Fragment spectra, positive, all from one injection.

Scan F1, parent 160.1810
MAJOR (> 50 %)	72.0816 [C4H10N+ (C4H12N2 lost)]
MINOR (≤ 15 %)	160.1812 [C8H22N3+ (precursor)], 126.1282, 89.1080, 73.0849
Annotation: Ion formula C8H22N3+; adduct and structure open. Likely class: Organonitrogen compounds. (p = 1.00). Retention 32 s.

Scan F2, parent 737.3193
MAJOR (> 50 %)	737.3199 [C28H53N2O20+ (precursor)]
MODERATE (15–50 %)	216.1235 [C10H18NO4+], 198.1129 [C10H16NO3+], 85.0291 [C4H5O2+], 72.0815 [C4H10N+], 70.0659 [C4H8N+]
MINOR (≤ 15 %)	215.1395 [C10H19N2O3+], 150.0917 [C9H12NO+], 127.0394 [C6H7O3+], 84.0815 [C5H10N+]
Annotation: Ion C28H53N2O20+, likely [M+H]+ of C28H52N2O20; structure open. Likely class: Organooxygen compounds. (p = 0.93). Retention 33 s.

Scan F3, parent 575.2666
MAJOR (> 50 %)	575.2671 [C22H43N2O15+ (precursor)]
MODERATE (15–50 %)	216.1235 [C10H18NO4+], 198.1129 [C10H16NO3+], 85.0291 [C4H5O2+], 72.0816 [C4H10N+], 70.0659 [C4H8N+]
MINOR (≤ 15 %)	557.2567 [C22H41N2O14+ (H2O lost)], 150.0916 [C9H12NO+], 127.0395 [C6H7O3+], 84.0815 [C5H10N+]
Annotation: Ion C22H43N2O15+, likely [M+H]+ of C22H42N2O15; structure open. (p = 0.96). Retention 33 s.

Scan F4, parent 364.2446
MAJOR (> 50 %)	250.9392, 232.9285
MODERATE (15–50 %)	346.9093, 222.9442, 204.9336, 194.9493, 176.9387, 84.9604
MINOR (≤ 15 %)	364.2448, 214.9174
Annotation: No annotation. Retention 34 s.

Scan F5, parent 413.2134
MAJOR (> 50 %)	413.2138 [C16H33N2O10+ (precursor)], 216.1234 [C10H18NO4+]
MODERATE (15–50 %)	234.1340 [C10H20NO5+], 198.1128 [C10H16NO3+], 84.0814 [C5H10N+], 72.0815 [C4H10N+]
MINOR (≤ 15 %)	395.2033 [C16H31N2O9+ (H2O lost)], 377.1925 [C16H29N2O8+ (2 H2O lost)], 217.1268, 70.0659 [C4H8N+]
Annotation: Ion C16H33N2O10+, likely [M+H]+ of C16H32N2O10; structure open. Likely class: Organooxygen compounds. (p = 0.97). Retention 34 s.

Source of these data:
Organism: Cyrtopodium glutiniferum
Instrument: Q Exactive Plus
Preparation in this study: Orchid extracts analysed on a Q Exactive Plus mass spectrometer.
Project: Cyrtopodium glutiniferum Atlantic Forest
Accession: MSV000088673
